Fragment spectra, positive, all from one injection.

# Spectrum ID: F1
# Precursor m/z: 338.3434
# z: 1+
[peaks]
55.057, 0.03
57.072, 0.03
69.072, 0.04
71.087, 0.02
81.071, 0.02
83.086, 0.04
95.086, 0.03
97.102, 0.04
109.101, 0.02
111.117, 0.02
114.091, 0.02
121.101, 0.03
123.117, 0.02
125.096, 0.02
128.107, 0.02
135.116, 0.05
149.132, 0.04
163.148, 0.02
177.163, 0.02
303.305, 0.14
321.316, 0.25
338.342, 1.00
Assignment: [M+H]+ of FA 22:1 amide, C22H43NO; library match, given at the level the spectrum supports. RT 270 s.
Fragment ions: 338.342: C22H44NO+ (precursor); 321.316: C22H41O+ (NH3 lost); 303.305: C22H39+ (H2O + NH3 lost); 177.163: C13H21+ (C9H23NO lost); 163.148: C12H19+ (C10H25NO lost); 149.132: C11H17+ (C11H27NO lost); 135.116: C10H15+; 128.107: C7H14NO+; 125.096: C8H13O+; 123.117: C9H15+; 121.101: C9H13+; 114.091: C6H12NO+; 111.117: C8H15+; 109.101: C8H13+; 97.102: C7H13+; 95.086: C7H11+; 83.086: C6H11+; 81.071: C6H9+

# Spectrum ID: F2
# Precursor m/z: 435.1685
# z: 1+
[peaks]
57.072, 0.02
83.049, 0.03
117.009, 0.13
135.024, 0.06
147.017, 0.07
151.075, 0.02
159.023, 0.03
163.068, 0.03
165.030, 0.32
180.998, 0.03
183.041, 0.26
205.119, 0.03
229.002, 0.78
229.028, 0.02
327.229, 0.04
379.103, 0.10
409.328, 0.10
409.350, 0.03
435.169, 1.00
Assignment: Likely formula C19H32O7P2 ([M+H]+, ion C19H33O7P2+). Class: Benzene and substituted derivatives. RT 118 s.
Fragment ions: 435.169: C19H33O7P2+ (precursor); 229.002: C5H11O6P2+; 165.030: C5H10O4P+
Structure candidates for C19H32O7P2 [M+H]+, most likely first: CC(C)(C)c1ccc(OP2OCC(CO)(COP(O)O)CO2)c(C(C)(C)C)c1 (in silico): 0.20; something else: 0.80

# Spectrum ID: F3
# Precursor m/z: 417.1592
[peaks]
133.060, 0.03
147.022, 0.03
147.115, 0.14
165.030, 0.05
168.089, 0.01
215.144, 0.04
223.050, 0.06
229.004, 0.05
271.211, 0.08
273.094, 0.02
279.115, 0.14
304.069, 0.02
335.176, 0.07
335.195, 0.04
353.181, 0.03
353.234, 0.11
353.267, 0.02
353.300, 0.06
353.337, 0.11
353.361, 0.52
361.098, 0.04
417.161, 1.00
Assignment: No annotation. RT 312 s.

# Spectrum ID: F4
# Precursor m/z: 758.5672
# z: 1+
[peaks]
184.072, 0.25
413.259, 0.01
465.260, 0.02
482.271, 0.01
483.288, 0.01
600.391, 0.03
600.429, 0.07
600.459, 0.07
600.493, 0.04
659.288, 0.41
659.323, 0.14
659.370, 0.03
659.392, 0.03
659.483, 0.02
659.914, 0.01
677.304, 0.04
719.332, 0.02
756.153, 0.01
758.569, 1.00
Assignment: PC 34:2, C42H80NO8P, [M+H]+; phosphatidylcholine by its class-specific fragments. RT 211 s.
Fragment ions: 758.569: C42H81NO8P+ (precursor); 659.483: C40H68O5P+ (C2H13NO3 lost); 600.459: C30H67NO8P+ (C12H14 lost); 465.260: C22H42O8P+; 184.072: C5H15NO4P+

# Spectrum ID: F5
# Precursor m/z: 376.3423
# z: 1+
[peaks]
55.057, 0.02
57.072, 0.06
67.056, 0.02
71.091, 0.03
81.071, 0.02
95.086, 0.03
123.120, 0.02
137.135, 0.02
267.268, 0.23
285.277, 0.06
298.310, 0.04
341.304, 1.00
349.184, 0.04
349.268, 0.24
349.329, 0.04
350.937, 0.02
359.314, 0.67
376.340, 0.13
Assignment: Likely formula C21H42O4 ([M+NH4]+, ion C21H46NO4+). RT 226 s.
Fragment ions: 376.340: C21H46NO4+ (precursor); 359.314: C21H43O4+ (NH3 lost); 341.304: C21H41O3+ (H2O + NH3 lost); 298.310: C19H40NO+ (C2H6O3 lost); 285.277: C18H37O2+ (C3H9NO2 lost); 267.268: C18H35O+ (C3H11NO3 lost)

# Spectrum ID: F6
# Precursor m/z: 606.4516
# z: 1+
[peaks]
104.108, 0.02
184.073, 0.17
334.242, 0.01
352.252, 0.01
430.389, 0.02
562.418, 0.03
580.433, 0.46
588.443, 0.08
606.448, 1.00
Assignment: Fragments are those of a lysophosphatidylcholine. Mass fits LPC 24:1, C32H64NO7P, as [M+H]+. RT 261 s.
Fragment ions: 606.448: C32H65NO7P+ (precursor); 580.433: C30H63NO7P+ (C2H2 lost); 184.073: C5H15NO4P+

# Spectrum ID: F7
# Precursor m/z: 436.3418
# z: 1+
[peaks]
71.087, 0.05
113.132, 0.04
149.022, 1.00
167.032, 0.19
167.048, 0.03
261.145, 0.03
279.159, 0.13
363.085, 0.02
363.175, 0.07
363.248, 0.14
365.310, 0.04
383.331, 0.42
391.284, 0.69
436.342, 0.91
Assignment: Likely formula C26H42O4 ([M+NH4]+, ion C26H46NO4+). Class: Benzene and substituted derivatives. RT 210 s.
Fragment ions: 436.342: C26H46NO4+ (precursor); 391.284: C24H39O4+ (C2H7N lost); 279.159: C16H23O4+ (C10H23N lost); 149.022: C8H5O3+; 113.132: C8H17+

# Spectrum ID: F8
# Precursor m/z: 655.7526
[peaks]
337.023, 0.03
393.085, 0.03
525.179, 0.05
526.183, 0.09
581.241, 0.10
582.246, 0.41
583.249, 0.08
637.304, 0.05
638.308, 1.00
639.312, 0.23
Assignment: Not annotated. RT 165 s.

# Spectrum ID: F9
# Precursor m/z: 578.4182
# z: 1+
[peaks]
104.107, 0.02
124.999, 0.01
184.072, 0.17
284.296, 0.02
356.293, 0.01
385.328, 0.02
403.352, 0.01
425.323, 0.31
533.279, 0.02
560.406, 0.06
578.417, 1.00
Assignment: LPC 22:1, C30H60NO7P, [M+H]+; lysophosphatidylcholine by its class-specific fragments. RT 207 s.
Fragment ions: 578.417: C30H61NO7P+ (precursor); 560.406: C30H59NO6P+ (H2O lost); 385.328: C23H45O4+ (C7H16NO3P lost); 284.296: C18H38NO+; 184.072: C5H15NO4P+; 104.107: C5H14NO+

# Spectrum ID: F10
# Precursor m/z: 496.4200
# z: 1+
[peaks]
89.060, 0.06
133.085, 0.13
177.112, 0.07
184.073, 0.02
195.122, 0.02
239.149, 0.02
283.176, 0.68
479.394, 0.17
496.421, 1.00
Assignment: Likely formula C26H54O7 ([M+NH4]+, ion C26H58NO7+). Class: Organooxygen compounds. RT 150 s.
Fragment ions: 496.421: C26H58NO7+ (precursor); 479.394: C26H55O7+ (NH3 lost); 283.176: C12H27O7+
Structure candidates for C26H54O7 [M+NH4]+, most likely first: 3,6,9,12,15,18-Hexaoxadotriacontan-1-ol, CCCCCCCCCCCCCCOCCOCCOCCOCCOCCOCCO: 0.30; CCCCCCCCCCCCC(C)OCCOCCOCCOCCOCCOCCO (in silico): 0.07; something else: 0.63

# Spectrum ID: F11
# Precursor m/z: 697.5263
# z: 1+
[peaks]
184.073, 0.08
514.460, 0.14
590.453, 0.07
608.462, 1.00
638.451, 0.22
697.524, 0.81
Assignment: Likely formula C37H75N2O6P ([M+Na]+, ion C37H75N2NaO6P+). Class: Sphingolipids. RT 313 s.
Fragment ions: 697.524: C37H75N2NaO6P+ (precursor); 638.451: C34H66NNaO6P+ (C3H9N lost)

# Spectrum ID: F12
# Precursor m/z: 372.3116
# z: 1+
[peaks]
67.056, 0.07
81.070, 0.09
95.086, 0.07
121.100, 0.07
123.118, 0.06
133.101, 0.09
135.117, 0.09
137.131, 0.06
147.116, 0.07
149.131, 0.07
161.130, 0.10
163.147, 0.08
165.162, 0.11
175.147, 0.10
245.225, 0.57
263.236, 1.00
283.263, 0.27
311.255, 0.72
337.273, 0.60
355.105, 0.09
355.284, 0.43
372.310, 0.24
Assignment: Lipid MG 18:2 (C21H38O4, [M+NH4]+); chains and positions are not fixed. RT 141 s.
Fragment ions: 372.310: C21H42NO4+ (precursor); 355.284: C21H39O4+ (NH3 lost); 337.273: C21H37O3+ (H2O + NH3 lost); 283.263: C18H35O2+ (C3H7NO2 lost); 263.236: C18H31O+ (C3H11NO3 lost); 245.225: C18H29+ (C3H13NO4 lost); 175.147: C13H19+ (C8H23NO4 lost); 163.147: C12H19+; 149.131: C11H17+; 147.116: C11H15+; 137.131: C10H17+; 135.117: C10H15+; 133.101: C10H13+; 123.118: C9H15+; 121.100: C9H13+; 95.086: C7H11+; 81.070: C6H9+

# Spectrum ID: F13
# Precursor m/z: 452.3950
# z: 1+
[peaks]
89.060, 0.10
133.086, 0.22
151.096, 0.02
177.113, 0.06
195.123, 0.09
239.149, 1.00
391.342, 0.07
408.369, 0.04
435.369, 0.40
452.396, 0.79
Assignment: Likely formula C24H50O6 ([M+NH4]+, ion C24H54NO6+). Class: Organooxygen compounds. RT 156 s.
Fragment ions: 452.396: C24H54NO6+ (precursor); 435.369: C24H51O6+ (NH3 lost); 391.342: C22H47O5+ (C2H7NO lost); 239.149: C10H23O6+; 195.123: C8H19O5+
Structure candidates for C24H50O6 [M+NH4]+, most likely first: CCCCCCCCCCCCCCOCCOCCOCCOCCOCCO: 0.43; CCCCCCCCCCCCC(C)OCCOCCOCCOCCOCCO (in silico): 0.05; something else: 0.52

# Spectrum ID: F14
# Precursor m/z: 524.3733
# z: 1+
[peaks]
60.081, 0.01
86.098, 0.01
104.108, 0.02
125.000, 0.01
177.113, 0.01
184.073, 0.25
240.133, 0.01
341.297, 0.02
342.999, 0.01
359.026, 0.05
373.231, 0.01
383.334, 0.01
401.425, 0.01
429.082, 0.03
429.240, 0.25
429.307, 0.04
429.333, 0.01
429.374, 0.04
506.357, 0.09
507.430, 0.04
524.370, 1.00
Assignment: Level 3: LPC 18:0 | C26H54NO7P | [M+H]+. RT 215 s.
Fragment ions: 524.370: C26H55NO7P+ (precursor); 506.357: C26H53NO6P+ (H2O lost); 184.073: C5H15NO4P+; 125.000: C2H6O4P+

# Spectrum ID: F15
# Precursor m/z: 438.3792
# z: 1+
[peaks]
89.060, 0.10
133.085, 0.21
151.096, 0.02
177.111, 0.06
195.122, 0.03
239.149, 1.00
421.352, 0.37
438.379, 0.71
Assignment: Likely formula C23H48O6 ([M+NH4]+, ion C23H52NO6+). Class: Organooxygen compounds. RT 125 s.
Fragment ions: 438.379: C23H52NO6+ (precursor); 421.352: C23H49O6+ (NH3 lost); 239.149: C10H23O6+ (C13H29N lost)
Structure candidates for C23H48O6 [M+NH4]+, most likely first: 2-[2-[2-[2-(2-tridecoxyethoxy)ethoxy]ethoxy]ethoxy]ethanol, CCCCCCCCCCCCCOCCOCCOCCOCCOCCO: 0.20; CCCCCCCCCCCC(C)OCCOCCOCCOCCOCCO (in silico): 0.08; CC(C)CC(C)CCCC(C)CCOCCOCCOCCOCCOCCO: 0.03; something else: 0.69

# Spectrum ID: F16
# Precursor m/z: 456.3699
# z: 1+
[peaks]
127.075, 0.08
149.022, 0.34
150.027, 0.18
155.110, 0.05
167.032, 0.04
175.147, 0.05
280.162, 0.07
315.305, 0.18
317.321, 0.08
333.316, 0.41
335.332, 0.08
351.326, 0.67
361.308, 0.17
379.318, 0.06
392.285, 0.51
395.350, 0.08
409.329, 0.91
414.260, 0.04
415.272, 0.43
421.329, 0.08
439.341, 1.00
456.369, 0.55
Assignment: Best ion formula, uncertain: C26H50NO5+. RT 244 s.
Fragment ions: 456.369: C26H50NO5+ (precursor); 439.341: C26H47O5+ (NH3 lost); 421.329: C26H45O4+ (H2O + NH3 lost); 409.329: C25H45O4+ (CH5NO lost); 395.350: C25H47O3+ (CH3NO2 lost); 379.318: C24H43O3+ (C2H7NO2 lost); 361.308: C24H41O2+ (C2H9NO3 lost); 351.326: C23H43O2+ (C3H7NO3 lost); 335.332: C23H43O+ (C3H7NO4 lost); 333.316: C23H41O+ (C3H9NO4 lost); 317.321: C23H41+ (C3H9NO5 lost); 315.305: C23H39+ (C3H11NO5 lost); 175.147: C13H19+; 149.022: C8H5O3+; 127.075: C7H11O2+
Structure candidates for C26H46O5 [M+NH4]+, most likely first: CCCCCCCCCCCCCCCCCC=C1CC(CO)(COC(C)=O)OC1=O: 0.08; CC(C)CC(CC=C1CC(CO)(COC(=O)CC(C(C)C)C(C)C)OC1=O)CC(C)C: 0.05; something else: 0.87

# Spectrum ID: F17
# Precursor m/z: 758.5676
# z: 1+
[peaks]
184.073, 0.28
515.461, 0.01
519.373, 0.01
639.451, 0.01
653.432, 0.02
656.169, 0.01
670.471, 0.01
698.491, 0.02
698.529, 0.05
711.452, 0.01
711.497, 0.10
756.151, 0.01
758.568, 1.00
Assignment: [M+H]+ of PC 34:2, C42H80NO8P (rule-based lipid annotation). RT 311 s.
Fragment ions: 758.568: C42H81NO8P+ (precursor); 184.073: C5H15NO4P+

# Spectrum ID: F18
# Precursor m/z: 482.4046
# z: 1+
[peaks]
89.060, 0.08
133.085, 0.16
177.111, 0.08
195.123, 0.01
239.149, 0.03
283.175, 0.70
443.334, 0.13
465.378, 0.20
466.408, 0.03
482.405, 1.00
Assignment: Likely formula C25H52O7 ([M+NH4]+, ion C25H56NO7+). Class: Organooxygen compounds. RT 129 s.
Fragment ions: 482.405: C25H56NO7+ (precursor); 465.378: C25H53O7+ (NH3 lost); 283.175: C12H27O7+ (C13H29N lost); 239.149: C10H23O6+
Structure candidates for C25H52O7 [M+NH4]+, most likely first: CCCCCCCCCCCCCOCCOCCOCCOCCOCCOCCO: 0.22; CCCCCCCCCCCC(C)OCCOCCOCCOCCOCCOCCO (in silico): 0.10; something else: 0.68

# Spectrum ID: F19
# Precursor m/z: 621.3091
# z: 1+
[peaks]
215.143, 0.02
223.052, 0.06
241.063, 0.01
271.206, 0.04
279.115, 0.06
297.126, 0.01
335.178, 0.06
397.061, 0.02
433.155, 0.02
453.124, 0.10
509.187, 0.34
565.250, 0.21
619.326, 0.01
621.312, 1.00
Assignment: Likely formula C33H50O7P2 ([M+H]+, ion C33H51O7P2+). RT 291 s.
Fragment ions: 621.312: C33H51O7P2+ (precursor); 565.250: C29H43O7P2+ (C4H8 lost); 509.187: C25H35O7P2+ (C8H16 lost); 453.124: C21H27O7P2+ (C12H24 lost); 433.155: C19H31O7P2+ (C14H20 lost); 397.061: C17H19O7P2+; 271.206: C19H27O+; 223.052: C11H12O3P+; 215.143: C15H19O+
Structure candidates for C33H50O7P2 [M+H]+, most likely first: CC(C)(C)c1ccc(OP2OCC3(CO2)COP(=O)(Oc2ccc(C(C)(C)C)cc2C(C)(C)C)OC3)c(C(C)(C)C)c1: 0.30; CC(C)(C)c1ccc(OP2(=O)OCC3(CO2)COP(=O)(c2ccc(C(C)(C)C)cc2C(C)(C)C)OC3)c(C(C)(C)C)c1 (in silico): 0.04; something else: 0.66

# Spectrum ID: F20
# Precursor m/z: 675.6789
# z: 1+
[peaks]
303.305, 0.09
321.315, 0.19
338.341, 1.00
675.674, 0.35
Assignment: Composition C44H87N2O2+; not identified further. Class: Fatty Acyls. RT 272 s.
Fragment ions: 675.674: C44H87N2O2+ (precursor); 338.341: C22H44NO+; 321.315: C22H41O+; 303.305: C22H39+

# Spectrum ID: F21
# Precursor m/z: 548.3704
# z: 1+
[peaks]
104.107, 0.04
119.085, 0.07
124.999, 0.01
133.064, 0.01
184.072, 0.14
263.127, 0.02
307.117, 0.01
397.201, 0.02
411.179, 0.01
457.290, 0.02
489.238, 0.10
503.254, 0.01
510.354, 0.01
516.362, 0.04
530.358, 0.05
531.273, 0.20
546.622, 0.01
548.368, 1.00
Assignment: lysophosphatidylcholine; LPC 20:2; C28H54NO7P; [M+H]+. RT 122 s.
Fragment ions: 548.368: C28H55NO7P+ (precursor); 530.358: C28H53NO6P+ (H2O lost); 263.127: C15H19O4+; 184.072: C5H15NO4P+; 133.064: C9H9O+; 119.085: C9H11+; 104.107: C5H14NO+

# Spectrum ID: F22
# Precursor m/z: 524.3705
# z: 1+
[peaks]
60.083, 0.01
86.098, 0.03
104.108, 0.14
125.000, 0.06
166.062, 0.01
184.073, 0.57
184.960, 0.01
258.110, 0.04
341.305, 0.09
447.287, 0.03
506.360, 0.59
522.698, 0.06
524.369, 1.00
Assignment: LPC 18:0, C26H54NO7P, [M+H]+; lysophosphatidylcholine by its class-specific fragments. The spectrum gives chain length, not branching or attachment site. RT 146 s.
Fragment ions: 524.369: C26H55NO7P+ (precursor); 506.360: C26H53NO6P+ (H2O lost); 447.287: C23H44O6P+ (C3H11NO lost); 341.305: C21H41O3+ (C5H14NO4P lost); 258.110: C8H21NO6P+; 184.073: C5H15NO4P+; 125.000: C2H6O4P+; 104.108: C5H14NO+; 86.098: C5H12N+

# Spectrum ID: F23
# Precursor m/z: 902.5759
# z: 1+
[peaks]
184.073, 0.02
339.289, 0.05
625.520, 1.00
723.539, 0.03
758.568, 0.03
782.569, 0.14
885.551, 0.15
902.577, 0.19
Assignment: Lipid: PI 38:5 (C47H81O13P, [M+NH4]+). RT 321 s.
Fragment ions: 902.577: C47H85NO13P+ (precursor); 885.551: C47H82O13P+ (NH3 lost); 782.569: C44H81NO8P+ (C3H4O5 lost); 339.289: C21H39O3+

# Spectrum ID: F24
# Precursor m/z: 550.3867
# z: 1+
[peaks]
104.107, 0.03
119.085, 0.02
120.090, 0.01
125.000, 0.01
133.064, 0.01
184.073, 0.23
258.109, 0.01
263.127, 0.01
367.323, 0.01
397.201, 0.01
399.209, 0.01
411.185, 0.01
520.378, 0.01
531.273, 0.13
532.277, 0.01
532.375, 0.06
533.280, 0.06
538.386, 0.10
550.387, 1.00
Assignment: Lipid: LPC 20:1 (C28H56NO7P, [M+H]+). RT 159 s.
Fragment ions: 550.387: C28H57NO7P+ (precursor); 532.375: C28H55NO6P+ (H2O lost); 184.073: C5H15NO4P+; 125.000: C2H6O4P+; 119.085: C9H11+; 104.107: C5H14NO+

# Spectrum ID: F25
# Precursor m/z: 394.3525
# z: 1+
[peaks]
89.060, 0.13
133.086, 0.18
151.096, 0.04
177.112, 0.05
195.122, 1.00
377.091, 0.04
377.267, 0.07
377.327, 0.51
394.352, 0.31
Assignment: Likely formula C21H44O5 ([M+NH4]+, ion C21H48NO5+). Class: Organooxygen compounds. RT 130 s.
Fragment ions: 394.352: C21H48NO5+ (precursor); 377.327: C21H45O5+ (NH3 lost); 195.122: C8H19O5+ (C13H29N lost)
Structure candidates for C21H44O5 [M+NH4]+, most likely first: 2-[2-[2-(2-tridecoxyethoxy)ethoxy]ethoxy]ethanol, CCCCCCCCCCCCCOCCOCCOCCOCCO: 0.26; 2-[2-[2-[2-(11-methyldodecoxy)ethoxy]ethoxy]ethoxy]ethanol, CC(C)CCCCCCCCCCOCCOCCOCCOCCO: 0.03; something else: 0.71

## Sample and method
Species: Mus musculus
Sample: material: plasma; time: 10 months; treatment: maternal Mediterranean diet plus BPA
Project: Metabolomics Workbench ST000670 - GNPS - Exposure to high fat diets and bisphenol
